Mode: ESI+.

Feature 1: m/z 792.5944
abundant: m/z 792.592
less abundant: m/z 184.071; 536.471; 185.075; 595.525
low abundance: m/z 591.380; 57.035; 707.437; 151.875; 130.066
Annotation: Lipid: PC O-38:6 (C46H82NO7P, [M+H]+). It comes off at 11.1 min.
Peak formulas, by exact mass: 591.380 C34H56O6P+ | 792.592 precursor

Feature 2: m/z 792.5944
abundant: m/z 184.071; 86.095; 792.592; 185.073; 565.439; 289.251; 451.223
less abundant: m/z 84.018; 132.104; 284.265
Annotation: Level 3: PC O-38:6 | C46H82NO7P | [M+H]+. Sum composition; the individual chains are not resolved. It comes off at 11.1 min.
Peak formulas, by exact mass: 184.071 C9H12O4+• | 289.251 C20H33O+ | 451.223 C24H36O6P+ | 565.439 C34H62O4P+ | 792.592 precursor

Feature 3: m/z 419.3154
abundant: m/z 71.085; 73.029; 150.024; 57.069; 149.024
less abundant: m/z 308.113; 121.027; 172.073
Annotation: Likely formula C26H42O4 ([M+H]+, ion C26H43O4+). Class: Benzene and substituted derivatives. (p = 0.95). It comes off at 11.1 min.
Candidates for C26H42O4 [M+H]+, with the chance of each: Diisononyl phthalate, CC(C)CCCCCCOC(=O)c1ccccc1C(=O)OCCCCCCC(C)C (0.24) | Octyl decyl phthalate, CCCCCCCCCCOC(=O)c1ccccc1C(=O)OCCCCCCCC (0.07) | CC(C)CCCCCCCCOC(=O)c1ccccc1C(=O)OCCCCC(C)C (0.03) | Bis(3,5,5-trimethylhexyl) phthalate, CC(CCOC(=O)c1ccccc1C(=O)OCCC(C)CC(C)(C)C)CC(C)(C)C (0.03) | not listed (0.63)
Peak formulas, by exact mass: 57.069 C4H9+ | 71.085 C5H11+ | 149.024 C8H5O3+

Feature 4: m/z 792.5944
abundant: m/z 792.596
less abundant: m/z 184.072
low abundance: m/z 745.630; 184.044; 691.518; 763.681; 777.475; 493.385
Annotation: Lipid: PC O-38:6 (C46H82NO7P, [M+H]+). It comes off at 11.2 min.
Peak formulas, by exact mass: 184.072 C5H15NO4P+ | 691.518 C45H72O3P+ (CH11NO4 lost) | 792.596 precursor

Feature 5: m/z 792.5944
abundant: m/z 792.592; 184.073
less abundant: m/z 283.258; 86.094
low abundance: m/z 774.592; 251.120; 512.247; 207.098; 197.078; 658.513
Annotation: Lipid: PC O-38:6 (C46H82NO7P, [M+H]+). Sum composition; the individual chains are not resolved. It comes off at 11.2 min.
Peak formulas, by exact mass: 184.073 C5H15NO4P+ | 792.592 precursor

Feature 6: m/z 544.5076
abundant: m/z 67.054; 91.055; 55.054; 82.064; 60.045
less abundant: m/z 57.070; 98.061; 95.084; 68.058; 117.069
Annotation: Composition C36H66NO2+; not identified further. This ion alone may not settle the call. (p = 0.90). It comes off at 11.3 min.
Peak formulas, by exact mass: 55.054 C4H7+ | 57.070 C4H9+ | 60.045 C2H6NO+ | 67.054 C5H7+ | 82.064 C5H8N+ | 91.055 C7H7+ | 117.069 C9H9+

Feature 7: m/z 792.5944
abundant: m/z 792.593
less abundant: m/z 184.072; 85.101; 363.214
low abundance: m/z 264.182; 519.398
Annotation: ether phosphatidylcholine; PC O-38:6; C46H82NO7P; [M+H]+. Sum composition; the individual chains are not resolved. It comes off at 11.3 min.
Peak formulas, by exact mass: 85.101 C6H13+ | 184.072 C5H15NO4P+ | 792.593 precursor

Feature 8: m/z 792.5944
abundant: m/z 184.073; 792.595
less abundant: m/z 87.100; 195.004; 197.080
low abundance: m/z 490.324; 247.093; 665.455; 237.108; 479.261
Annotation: ether phosphatidylcholine; PC O-38:6; C46H82NO7P; [M+H]+. Sum composition; the individual chains are not resolved. It comes off at 11.3 min.
Peak formulas, by exact mass: 184.073 C5H15NO4P+ | 195.004 C5H8O6P+ | 197.080 C10H13O4+ | 247.093 C7H20O7P+ | 665.455 C38H66O7P+ (C8H17N lost) | 792.595 precursor

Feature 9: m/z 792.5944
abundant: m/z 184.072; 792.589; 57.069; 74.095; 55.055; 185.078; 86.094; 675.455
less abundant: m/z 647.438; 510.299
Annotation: [M+H]+ of PC O-38:6, C46H82NO7P (rule-based lipid annotation). It comes off at 11.3 min.
Peak formulas, by exact mass: 55.055 C4H7+ | 57.069 C4H9+ | 184.072 C5H15NO4P+ | 510.299 C27H45NO6P+ | 647.438 C38H64O6P+ (C8H19NO lost) | 792.589 precursor

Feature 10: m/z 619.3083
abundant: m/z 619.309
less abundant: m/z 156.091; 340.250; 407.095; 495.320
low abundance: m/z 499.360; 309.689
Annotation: Unassigned. It comes off at 11.8 min.

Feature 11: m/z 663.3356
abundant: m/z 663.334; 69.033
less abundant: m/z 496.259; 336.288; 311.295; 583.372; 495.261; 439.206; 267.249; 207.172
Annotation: No confident match or formula. It comes off at 11.8 min.

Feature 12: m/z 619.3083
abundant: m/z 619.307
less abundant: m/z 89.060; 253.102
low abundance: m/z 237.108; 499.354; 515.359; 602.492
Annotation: Unassigned. It comes off at 11.9 min.

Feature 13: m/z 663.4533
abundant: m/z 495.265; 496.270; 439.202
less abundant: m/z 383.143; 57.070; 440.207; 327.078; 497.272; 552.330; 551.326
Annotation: [M+H]+ of C42H63O4P. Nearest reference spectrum Tris(2,4-di-tert-butylphenyl)phosphate, CC(C)(C)c1ccc(OP(=O)(Oc2ccc(C(C)(C)C)cc2C(C)(C)C)Oc2ccc(C(C)(C)C)cc2C(C)(C)C)c(C(C)(C)C)c1; the fit is partial, so an isomer is as likely. Class: Organic acids and derivatives > Organic phosphoric acids and derivatives. It comes off at 11.9 min.
Peak formulas, by exact mass: 439.202 C26H32O4P+ | 495.265 C30H40O4P+ (C12H24 lost) | 496.270 C30H41O4P+• | 551.326 C34H48O4P+ (C8H16 lost)

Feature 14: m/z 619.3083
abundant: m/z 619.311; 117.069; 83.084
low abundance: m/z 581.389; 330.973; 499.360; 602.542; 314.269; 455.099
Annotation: Unknown. It comes off at 11.9 min.

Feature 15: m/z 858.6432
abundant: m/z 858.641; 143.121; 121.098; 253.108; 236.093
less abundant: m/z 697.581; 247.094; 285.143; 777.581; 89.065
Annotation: No annotation. It comes off at 12.0 min.

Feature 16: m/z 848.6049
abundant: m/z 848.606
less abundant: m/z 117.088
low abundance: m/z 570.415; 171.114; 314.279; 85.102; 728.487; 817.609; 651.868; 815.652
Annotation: Not annotated. It comes off at 12.1 min.

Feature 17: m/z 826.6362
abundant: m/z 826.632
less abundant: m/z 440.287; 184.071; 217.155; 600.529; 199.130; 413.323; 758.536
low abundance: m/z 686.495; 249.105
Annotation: Precursor ion composition C47H89NO8P+; no structure assigned. It comes off at 12.1 min.
Peak formulas, by exact mass: 184.071 C9H12O4+• | 413.323 C24H45O5+ | 826.632 precursor

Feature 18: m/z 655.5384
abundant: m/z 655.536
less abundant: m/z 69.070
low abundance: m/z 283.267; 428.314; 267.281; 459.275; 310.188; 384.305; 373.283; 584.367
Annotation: Composition C39H72N2NaO4+; not identified further. This ion alone may not settle the call. (p = 0.96). It comes off at 12.2 min.
Peak formulas, by exact mass: 69.070 C5H9+ | 428.314 C25H43NNaO3+ | 655.536 precursor

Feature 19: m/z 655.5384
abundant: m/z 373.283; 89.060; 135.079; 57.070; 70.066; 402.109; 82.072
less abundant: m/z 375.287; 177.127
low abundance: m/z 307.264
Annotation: Composition C39H72N2NaO4+; not identified further. This ion alone may not settle the call. (p = 0.94). It comes off at 12.2 min.
Peak formulas, by exact mass: 57.070 C4H9+ | 70.066 C4H8N+ | 177.127 C12H17O+

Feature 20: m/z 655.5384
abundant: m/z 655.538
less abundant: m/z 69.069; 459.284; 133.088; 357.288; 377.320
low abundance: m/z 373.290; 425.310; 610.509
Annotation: Composition C39H72N2NaO4+; not identified further. This ion alone may not settle the call. (p = 0.92). It comes off at 12.2 min.
Peak formulas, by exact mass: 69.069 C5H9+ | 655.538 precursor

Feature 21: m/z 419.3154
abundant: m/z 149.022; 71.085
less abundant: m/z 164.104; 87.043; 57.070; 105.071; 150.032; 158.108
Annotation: Likely formula C26H42O4 ([M+H]+, ion C26H43O4+). Class: Benzene and substituted derivatives. (p = 0.95). It comes off at 12.4 min.
Candidates for C26H42O4 [M+H]+, with the chance of each: Diisononyl phthalate, CC(C)CCCCCCOC(=O)c1ccccc1C(=O)OCCCCCCC(C)C (0.30) | Bis(3,5,5-trimethylhexyl) phthalate, CC(CCOC(=O)c1ccccc1C(=O)OCCC(C)CC(C)(C)C)CC(C)(C)C (0.07) | Octyl decyl phthalate, CCCCCCCCCCOC(=O)c1ccccc1C(=O)OCCCCCCCC (0.05) | Dinonyl phthalate, CCCCCCCCCOC(=O)c1ccccc1C(=O)OCCCCCCCCC (0.04) | CC(C)CCCCCCCOC(=O)c1ccccc1C(=O)OCCCCCC(C)C (0.04) | not listed (0.50)
Peak formulas, by exact mass: 57.070 C4H9+ | 71.085 C5H11+ | 149.022 C8H5O3+ | 150.032 C8H6O3+• | 158.108 C12H14+•

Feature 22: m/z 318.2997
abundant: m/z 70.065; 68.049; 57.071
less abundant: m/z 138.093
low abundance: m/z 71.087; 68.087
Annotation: Composition C18H40NO3+; not identified further. (p = 0.94). It comes off at 12.4 min.
Peak formulas, by exact mass: 57.071 C4H9+

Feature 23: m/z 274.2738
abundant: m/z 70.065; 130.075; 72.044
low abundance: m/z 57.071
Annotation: Composition C16H36NO2+; not identified further. Class: Fatty Acyls. (p = 0.95). It comes off at 12.5 min.

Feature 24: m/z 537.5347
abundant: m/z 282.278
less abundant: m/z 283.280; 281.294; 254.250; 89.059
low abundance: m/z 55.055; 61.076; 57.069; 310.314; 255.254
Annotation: Likely formula C34H68N2O2 ([M+H]+, ion C34H69N2O2+). (p = 0.97). It comes off at 12.6 min.
Candidates for C34H68N2O2 [M+H]+, with the chance of each: N-[2-(hexadecanoylamino)ethyl]hexadecanamide, CCCCCCCCCCCCCCCC(=O)NCCNC(=O)CCCCCCCCCCCCCCC (0.50) | not listed (0.50)
Peak formulas, by exact mass: 57.069 C4H9+ | 61.076 C2H9N2+ | 281.294 C18H37N2+ | 282.278 C18H36NO+

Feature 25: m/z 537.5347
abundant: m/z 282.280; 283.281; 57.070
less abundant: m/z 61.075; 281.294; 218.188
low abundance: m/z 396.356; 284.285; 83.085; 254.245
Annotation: Likely formula C34H68N2O2 ([M+H]+, ion C34H69N2O2+). (p = 0.95). It comes off at 12.7 min.
Candidates for C34H68N2O2 [M+H]+, with the chance of each: N-[2-(hexadecanoylamino)ethyl]hexadecanamide, CCCCCCCCCCCCCCCC(=O)NCCNC(=O)CCCCCCCCCCCCCCC (0.50) | not listed (0.50)
Peak formulas, by exact mass: 57.070 C4H9+ | 61.075 C2H9N2+ | 83.085 C6H11+ | 281.294 C18H37N2+ | 282.280 C18H36NO+

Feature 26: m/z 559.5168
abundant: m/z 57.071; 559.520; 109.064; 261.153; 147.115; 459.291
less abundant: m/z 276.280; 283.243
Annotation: Not annotated. It comes off at 12.9 min.

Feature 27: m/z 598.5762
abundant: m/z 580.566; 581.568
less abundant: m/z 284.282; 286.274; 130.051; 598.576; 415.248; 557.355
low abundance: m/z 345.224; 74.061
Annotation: Composition C37H76NO4+; not identified further. (p = 0.94). It comes off at 13.0 min.
Peak formulas, by exact mass: 286.274 C17H36NO2+ | 580.566 C37H74NO3+ (H2O lost) | 598.576 precursor

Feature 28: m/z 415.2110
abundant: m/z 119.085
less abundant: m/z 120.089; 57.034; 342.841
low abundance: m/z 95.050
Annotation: Composition C24H31O6+; not identified further. (p = 0.94). It comes off at 13.1 min.
Candidates, with the chance of each: Dimethyldibenzylidene sorbitol, Cc1ccc(C2OC3COC(c4ccc(C)c(C)c4)OC3C(C(O)CO)O2)cc1C as [M+H]+ (0.07) | Schizandrin, COc1cc2c(c(OC)c1OC)-c1c(cc(OC)c(OC)c1OC)CC(C)(O)C(C)C2 as [M+H-H2O]+ (0.04) | CCc1ccc(C2OC3COC(c4ccc(CC)cc4)OC3C(C(O)CO)O2)cc1 as [M+H]+ (0.04) | not listed (0.85)
Peak formulas, by exact mass: 119.085 C9H11+

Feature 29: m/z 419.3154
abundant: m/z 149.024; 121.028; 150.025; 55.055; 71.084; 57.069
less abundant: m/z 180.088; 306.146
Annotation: Likely formula C26H42O4 ([M+H]+, ion C26H43O4+). Class: Benzene and substituted derivatives. (p = 0.95). It comes off at 13.2 min.
Candidates for C26H42O4 [M+H]+, with the chance of each: Diisononyl phthalate, CC(C)CCCCCCOC(=O)c1ccccc1C(=O)OCCCCCCC(C)C (0.30) | Octyl decyl phthalate, CCCCCCCCCCOC(=O)c1ccccc1C(=O)OCCCCCCCC (0.06) | CC(C)CCCCCCCCOC(=O)c1ccccc1C(=O)OCCCCC(C)C (0.04) | Dinonyl phthalate, CCCCCCCCCOC(=O)c1ccccc1C(=O)OCCCCCCCCC (0.03) | not listed (0.57)
Peak formulas, by exact mass: 55.055 C4H7+ | 57.069 C4H9+ | 121.028 C7H5O2+ | 149.024 C8H5O3+

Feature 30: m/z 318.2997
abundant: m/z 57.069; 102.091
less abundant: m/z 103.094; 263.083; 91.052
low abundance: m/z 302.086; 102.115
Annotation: Composition C18H40NO3+; not identified further. (p = 0.98). It comes off at 13.4 min.
Candidates for C18H36O3 [M+NH4]+, with the chance of each: 2-hydroxyoctadecanoate, CCCCCCCCCCCCCCCCC(O)C(=O)O (0.20) | not listed (0.80)
Peak formulas, by exact mass: 57.069 C4H9+ | 102.091 C5H12NO+

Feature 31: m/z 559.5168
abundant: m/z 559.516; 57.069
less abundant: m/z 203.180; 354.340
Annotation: Likely formula C34H68N2O2 ([M+Na]+, ion C34H68N2NaO2+). This ion alone may not settle the call. (p = 0.93). It comes off at 13.5 min.
Peak formulas, by exact mass: 57.069 C4H9+ | 203.180 C15H23+ | 559.516 precursor

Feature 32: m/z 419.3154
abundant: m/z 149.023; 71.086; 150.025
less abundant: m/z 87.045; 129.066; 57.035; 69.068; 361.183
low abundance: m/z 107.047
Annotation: Likely formula C26H42O4 ([M+H]+, ion C26H43O4+). Class: Benzene and substituted derivatives. (p = 0.94). It comes off at 13.5 min.
Candidates for C26H42O4 [M+H]+, with the chance of each: Diisononyl phthalate, CC(C)CCCCCCOC(=O)c1ccccc1C(=O)OCCCCCCC(C)C (0.30) | Bis(3,5,5-trimethylhexyl) phthalate, CC(CCOC(=O)c1ccccc1C(=O)OCCC(C)CC(C)(C)C)CC(C)(C)C (0.07) | Octyl decyl phthalate, CCCCCCCCCCOC(=O)c1ccccc1C(=O)OCCCCCCCC (0.05) | Dinonyl phthalate, CCCCCCCCCOC(=O)c1ccccc1C(=O)OCCCCCCCCC (0.04) | CC(C)CCCCCCCOC(=O)c1ccccc1C(=O)OCCCCCC(C)C (0.04) | not listed (0.50)
Peak formulas, by exact mass: 71.086 C5H11+ | 87.045 C4H7O2+ | 149.023 C8H5O3+

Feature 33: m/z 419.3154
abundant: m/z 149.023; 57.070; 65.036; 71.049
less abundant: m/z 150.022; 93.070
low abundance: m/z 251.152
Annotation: Likely formula C26H42O4 ([M+H]+, ion C26H43O4+). Class: Benzene and substituted derivatives. (p = 0.92). It comes off at 13.5 min.
Candidates for C26H42O4 [M+H]+, with the chance of each: Diisononyl phthalate, CC(C)CCCCCCOC(=O)c1ccccc1C(=O)OCCCCCCC(C)C (0.25) | Bis(3,5,5-trimethylhexyl) phthalate, CC(CCOC(=O)c1ccccc1C(=O)OCCC(C)CC(C)(C)C)CC(C)(C)C (0.09) | CC(C)CCCCCCCCOC(=O)c1ccccc1C(=O)OCCCCC(C)C (0.09) | CC(C)CCCCCCCOC(=O)c1ccccc1C(=O)OCCCCCC(C)C (0.07) | Octyl decyl phthalate, CCCCCCCCCCOC(=O)c1ccccc1C(=O)OCCCCCCCC (0.05) | not listed (0.45)
Peak formulas, by exact mass: 57.070 C4H9+ | 71.049 C4H7O+ | 93.070 C7H9+ | 149.023 C8H5O3+

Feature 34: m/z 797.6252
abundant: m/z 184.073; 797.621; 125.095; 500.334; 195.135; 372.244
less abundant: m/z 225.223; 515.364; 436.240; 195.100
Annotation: Unknown. It comes off at 13.6 min.

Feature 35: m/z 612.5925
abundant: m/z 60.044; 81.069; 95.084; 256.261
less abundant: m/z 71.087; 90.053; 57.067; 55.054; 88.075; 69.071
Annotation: Composition C38H78NO4+; not identified further. (p = 0.95). It comes off at 13.7 min.
Peak formulas, by exact mass: 55.054 C4H7+ | 81.069 C6H9+ | 95.084 C7H11+ | 256.261 C16H34NO+

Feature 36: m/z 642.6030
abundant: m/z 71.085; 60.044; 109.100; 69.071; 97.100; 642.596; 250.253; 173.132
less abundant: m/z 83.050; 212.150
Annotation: Composition C39H80NO5+; not identified further. (p = 0.95). It comes off at 13.9 min.
Peak formulas, by exact mass: 69.071 C5H9+ | 71.085 C5H11+ | 83.050 C5H7O+ | 97.100 C7H13+ | 109.100 C8H13+ | 173.132 C13H17+ | 250.253 C17H32N+ | 642.596 precursor

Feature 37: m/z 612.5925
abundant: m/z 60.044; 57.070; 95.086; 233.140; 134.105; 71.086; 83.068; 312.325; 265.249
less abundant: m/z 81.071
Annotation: Composition C38H78NO4+; not identified further. (p = 0.99). It comes off at 13.9 min.
Peak formulas, by exact mass: 57.070 C4H9+ | 95.086 C7H11+ | 312.325 C20H42NO+

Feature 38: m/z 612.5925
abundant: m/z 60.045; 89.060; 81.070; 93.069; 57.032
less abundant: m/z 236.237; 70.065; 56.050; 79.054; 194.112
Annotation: Composition C38H78NO4+; not identified further. Class: Sphingolipids. (p = 0.96). It comes off at 14.0 min.
Peak formulas, by exact mass: 56.050 C3H6N+ | 57.032 C3H5O+ | 60.045 C2H6NO+ | 70.065 C4H8N+ | 79.054 C6H7+ | 81.070 C6H9+ | 93.069 C7H9+ | 236.237 C16H30N+

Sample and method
Organism: Tunicata
Acquired on: 6545 Q-TOF LC/MS
Preparation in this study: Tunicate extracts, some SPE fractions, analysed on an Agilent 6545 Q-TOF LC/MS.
Material: tunicate
Method: Agilent 6545 Q-TOF LC/MS
Data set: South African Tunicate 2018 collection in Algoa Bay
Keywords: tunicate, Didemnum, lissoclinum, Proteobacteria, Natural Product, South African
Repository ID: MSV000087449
